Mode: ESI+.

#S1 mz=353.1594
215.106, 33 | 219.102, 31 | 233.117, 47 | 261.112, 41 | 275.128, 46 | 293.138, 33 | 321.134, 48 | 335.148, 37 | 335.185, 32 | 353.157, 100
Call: Not annotated. RT = 430 s

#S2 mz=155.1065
67.055, 24 = C5H7+ loss of C4H8O2 | 109.101, 100 = C8H13+ loss of CH2O2 | 113.964, 13 | 131.974, 6 | 137.096, 6 = C9H13O+ loss of H2O | 155.107, 17 = C9H15O2+ (precursor)
Call: Likely formula C9H14O2 ([M+H]+, ion C9H15O2+). (p = 0.91). RT = 432 s

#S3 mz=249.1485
95.050, 10 = C6H7O+ | 111.044, 12 = C6H7O2+ | 149.096, 11 = C10H13O+ | 161.096, 11 = C11H13O+ loss of C4H8O2 | 189.091, 19 = C12H13O2+ loss of C3H8O | 189.127, 16 = C13H17O+ loss of C2H4O2 | 207.138, 28 = C13H19O2+ loss of C2H2O | 231.102, 10 | 231.138, 17 = C15H19O2+ loss of H2O | 249.148, 100 = C15H21O3+ (precursor)
Call: Ion formula C15H21O3+; adduct and structure open. (p = 1.00). RT = 432 s

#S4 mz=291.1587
203.107, 19 = C13H15O2+ loss of C4H8O2 | 215.047, 23 | 217.122, 21 = C14H17O2+ loss of C3H6O2 | 231.101, 36 = C14H15O3+ loss of C3H8O | 231.138, 26 = C15H19O2+ loss of C2H4O2 | 245.117, 20 = C15H17O3+ loss of C2H6O | 245.154, 21 = C16H21O2+ loss of CH2O2 | 259.097, 18 | 273.148, 27 = C17H21O3+ loss of H2O | 291.158, 100 = C17H23O4+ (precursor)
Call: Ion formula C17H23O4+; adduct and structure open. (p = 1.00). RT = 433 s

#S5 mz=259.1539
107.086, 11 = C8H11+ | 111.044, 90 = C6H7O2+ | 121.101, 19 = C9H13+ | 131.086, 11 = C10H11+ | 149.096, 87 = C10H13O+ | 177.091, 19 = C11H13O2+ loss of C2H10O3 | 181.122, 24 = C11H17O2+ loss of C2H6O3 | 195.102, 100 = C11H15O3+ loss of C2H8O2 | 199.112, 15 | 227.128, 38 = C12H19O4+ loss of CH4O
Call: Likely formula C13H22O5 ([M+H]+, ion C13H23O5+). (p = 0.99). RT = 434 s.
Structure candidates for C13H22O5 [M+H]+, most likely first: dimethyl 6-oxoundecanedioate, COC(=O)CCCCC(=O)CCCCC(=O)OC, p=0.13; something else, p=0.87

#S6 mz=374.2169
167.070, 53 = C9H11O3+ | 177.091, 37 = C11H13O2+ | 209.117, 23 = C12H17O3+ | 216.187, 57 = C16H24+• | 229.122, 24 = C15H17O2+ | 261.148, 29 | 275.128, 43 = C16H19O4+ loss of C2H13NO3 | 289.143, 33 | 307.154, 100 = C17H23O5+ loss of CH9NO2 | 339.180, 31
Call: Likely formula C18H28O7 ([M+NH4]+, ion C18H32NO7+). (p = 0.98). RT = 436 s

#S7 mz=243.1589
57.034, 18 = C3H5O+ | 93.070, 18 = C7H9+ | 95.050, 26 = C6H7O+ | 109.065, 17 = C7H9O+ | 113.060, 30 = C6H9O2+ | 147.117, 42 = C11H15+ loss of C2H8O4 | 165.127, 100 = C11H17O+ loss of C2H6O3 | 193.122, 86 = C12H17O2+ loss of CH6O2 | 211.133, 30 = C12H19O3+ loss of CH4O | 225.148, 27 = C13H21O3+ loss of H2O
Call: Ion formula C13H23O4+; adduct and structure open. (p = 1.00). RT = 437 s

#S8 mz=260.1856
73.029, 24 = C3H5O2+ | 113.060, 21 = C6H9O2+ | 147.117, 34 = C11H15+ | 165.127, 93 = C11H17O+ loss of C2H9NO3 | 179.143, 29 = C12H19O+ loss of CH7NO3 | 193.122, 97 = C12H17O2+ loss of CH9NO2 | 207.138, 22 = C13H19O2+ loss of 2 H2O + NH3 | 211.133, 64 = C12H19O3+ loss of CH7NO | 225.148, 100 = C13H21O3+ loss of H2O + NH3 | 243.158, 49
Call: Likely formula C13H22O4 ([M+NH4]+, ion C13H26NO4+). (p = 0.94). RT = 438 s

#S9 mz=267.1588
97.065, 19 = C6H9O+ | 129.091, 8 | 139.075, 7 = C8H11O2+ | 151.075, 8 = C9H11O2+ | 189.127, 8 = C13H17O+ loss of C2H6O3 | 193.122, 22 = C12H17O2+ loss of C3H6O2 | 207.138, 71 = C13H19O2+ loss of C2H4O2 | 217.122, 25 = C14H17O2+ loss of CH6O2 | 235.133, 80 = C14H19O3+ loss of CH4O | 267.159, 100 = C15H23O4+ (precursor)
Call: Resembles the [M+H]+ spectrum of Methyl jasmonate (CCC=CCC1C(=O)CCC1CC(=O)OC, m/z 225.1485); the precursor differs by +C2H2O. Formula C15H22O4, [M+H]+. The link is tentative. RT = 441 s

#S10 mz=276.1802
121.101, 10 = C9H13+ | 131.086, 19 = C10H11+ | 149.096, 23 = C10H13O+ | 153.091, 20 | 167.107, 18 = C10H15O2+ | 181.122, 23 = C11H17O2+ loss of C2H9NO3 | 195.101, 91 = C11H15O3+ loss of C2H11NO2 | 213.112, 65 = C11H17O4+ loss of C2H9NO | 216.984, 8 | 227.128, 100 = C12H19O4+ loss of CH7NO
Call: Likely formula C13H22O5 ([M+NH4]+, ion C13H26NO5+). (p = 0.96). RT = 442 s.
Structure candidates for C13H22O5 [M+NH4]+, most likely first: dimethyl 4-oxoundecanedioate, COC(=O)CCCCCCC(=O)CCC(=O)OC, p=0.43; dimethyl 6-oxoundecanedioate, COC(=O)CCCCC(=O)CCCCC(=O)OC, p=0.09; dimethyl 5-oxoundecanedioate, COC(=O)CCCCCC(=O)CCCC(=O)OC, p=0.06; dimethyl 2-(4-oxobutyl)heptanedioate, COC(=O)CCCCC(CCCC=O)C(=O)OC, p=0.06; something else, p=0.36

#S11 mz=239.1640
57.034, 12 = C3H5O+ | 119.086, 12 = C9H11+ | 121.101, 21 = C9H13+ | 123.081, 18 = C8H11O+ | 135.117, 14 = C10H15+ | 163.075, 14 | 175.148, 19 = C13H19+ loss of CH2O2 + H2O | 179.107, 13 = C11H15O2+ loss of C3H8O | 211.169, 48 = C13H23O2+ loss of CO | 239.164, 100 = C14H23O3+ (precursor)
Call: Ion formula C14H23O3+; adduct and structure open. (p = 0.99). RT = 442 s

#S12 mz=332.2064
151.112, 6 = C10H15O+ | 159.117, 6 = C12H15+ | 187.112, 15 = C13H15O+ | 205.122, 34 = C13H17O2+ | 215.107, 14 = C14H15O2+ | 233.117, 100 = C14H17O3+ loss of C2H13NO3 | 251.128, 41 = C14H19O4+ loss of C2H11NO2 | 265.143, 64 = C15H21O4+ loss of CH9NO2 | 283.154, 10 = C15H23O5+ loss of CH7NO | 297.169, 10 = C16H25O5+ loss of H2O + NH3
Call: Ion formula C16H30NO6+; adduct and structure open. (p = 1.00). RT = 443 s

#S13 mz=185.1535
57.034, 72 = C3H5O+ | 67.055, 35 = C5H7+ | 71.050, 28 = C4H7O+ | 85.065, 42 = C5H9O+ | 95.086, 61 = C7H11+ loss of C4H10O2 | 107.086, 31 = C8H11+ loss of C3H10O2 | 109.101, 85 = C8H13+ loss of C3H8O2 | 149.132, 41 = C11H17+ loss of 2 H2O | 167.143, 57 = C11H19O+ loss of H2O | 185.154, 100 = C11H21O2+ (precursor)
Call: Likely formula C11H20O2 ([M+H]+, ion C11H21O2+). (p = 0.91). RT = 444 s

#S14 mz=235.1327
119.086, 11 = C9H11+ | 147.117, 11 = C11H15+ loss of C3H4O3 | 161.096, 13 = C11H13O+ loss of C3H6O2 | 175.075, 17 = C11H11O2+ loss of C3H8O | 175.112, 22 = C12H15O+ loss of C2H4O2 | 189.127, 20 = C13H17O+ loss of CH2O2 | 207.138, 20 = C13H19O2+ loss of CO | 217.122, 29 = C14H17O2+ loss of H2O | 217.877, 14 | 235.133, 100 = C14H19O3+ (precursor)
Call: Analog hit: Terrecyclic Acid | C=C1C(=O)CC2C3CCC(C(=O)O)C12CC3(C)C | [M+H]+ | delta -14.0157 | -CH2. So [M+H]+ of C14H18O3. The link is tentative. RT = 448 s

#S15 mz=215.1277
91.055, 9 = C7H7+ | 105.070, 4 = C8H9+ | 107.086, 7 = C8H11+ | 109.101, 15 = C8H13+ | 133.101, 63 = C10H13+ loss of CH6O4 | 151.112, 41 = C10H15O+ loss of CH2O2 + H2O | 161.096, 13 = C11H13O+ loss of 3 H2O | 179.107, 8 = C11H15O2+ loss of 2 H2O | 197.117, 6 = C11H17O3+ loss of H2O | 215.128, 100 = C11H19O4+ (precursor)
Call: Ion formula C11H19O4+; adduct and structure open. (p = 1.00). RT = 449 s

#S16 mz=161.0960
91.055, 14 = C7H7+ loss of C4H6O | 105.070, 15 = C8H9+ loss of C3H4O | 107.049, 3 = C7H7O+ loss of C4H6 | 117.070, 8 = C9H9+ loss of C2H4O | 119.086, 17 = C9H11+ loss of C2H2O | 128.062, 3 = C10H8+• | 133.065, 3 = C9H9O+ loss of C2H4 | 133.101, 18 = C10H13+ loss of CO | 143.085, 15 = C11H11+ loss of H2O | 161.096, 100 = C11H13O+ (precursor)
Call: Ion formula C11H13O+; adduct and structure open. (p = 1.00). RT = 449 s

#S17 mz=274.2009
81.070, 4 = C6H9+ | 95.086, 6 = C7H11+ | 183.102, 7 | 197.154, 6 = C12H21O2+ loss of C2H7NO2 | 216.250, 44 | 225.148, 100 = C13H21O3+ loss of CH7NO | 239.164, 6 = C14H23O3+ loss of H2O + NH3 | 257.174, 4 = C14H25O4+ loss of NH3
Call: Likely formula C14H24O4 ([M+NH4]+, ion C14H28NO4+). (p = 0.93). RT = 450 s

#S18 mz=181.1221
95.086, 3 = C7H11+ loss of C4H6O2 | 107.086, 5 = C8H11+ loss of C3H6O2 | 116.972, 4 | 121.101, 4 = C9H13+ loss of C2H4O2 | 135.117, 12 = C10H15+ loss of CH2O2 | 139.075, 2 = C8H11O2+ loss of C3H6 | 139.988, 3 | 145.101, 2 = C11H13+ loss of 2 H2O | 163.112, 11 = C11H15O+ loss of H2O | 181.122, 100 = C11H17O2+ (precursor)
Call: [M+H]+ of Dihydroactinidiolide (C11H16O2); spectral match. CC1(C)CCCC2(C)OC(=O)C=C12. RT = 451 s

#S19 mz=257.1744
95.086, 9 = C7H11+ | 147.117, 11 = C11H15+ | 165.091, 8 | 165.127, 7 = C11H17O+ loss of C3H8O3 | 193.086, 7 | 193.122, 8 = C12H17O2+ loss of C2H8O2 | 197.096, 8 | 218.249, 9 | 225.113, 8 | 225.148, 100 = C13H21O3+ loss of CH4O
Call: Likely formula C14H24O4 ([M+H]+, ion C14H25O4+). (p = 0.91). RT = 453 s

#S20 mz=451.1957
341.140, 13 = C20H21O5+ | 355.154, 13 = C21H23O5+ loss of C2H8O4 | 359.112, 13 | 359.150, 15 = C20H23O6+ loss of C3H8O3 | 373.164, 24 = C21H25O6+ loss of C2H6O3 | 387.180, 15 | 401.159, 13 | 419.170, 27 = C22H27O8+ loss of CH4O | 433.186, 16 = C23H29O8+ loss of H2O | 451.195, 100 = C23H31O9+ (precursor)
Call: Ion formula C23H31O9+; adduct and structure open. (p = 0.99). RT = 455 s

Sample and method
Study organism: Synechococcus and Environmental
Acquired on: Q-Exactive HF
Study design: An interlaboratory comparison of dissolved organic matter (DOM) samples analysed by LC-MS/MS in one lab. Samples include environmental and Synechococcus-derived DOM extracts, with dilution or mixing series, plus blanks and a QC mix.
Preparation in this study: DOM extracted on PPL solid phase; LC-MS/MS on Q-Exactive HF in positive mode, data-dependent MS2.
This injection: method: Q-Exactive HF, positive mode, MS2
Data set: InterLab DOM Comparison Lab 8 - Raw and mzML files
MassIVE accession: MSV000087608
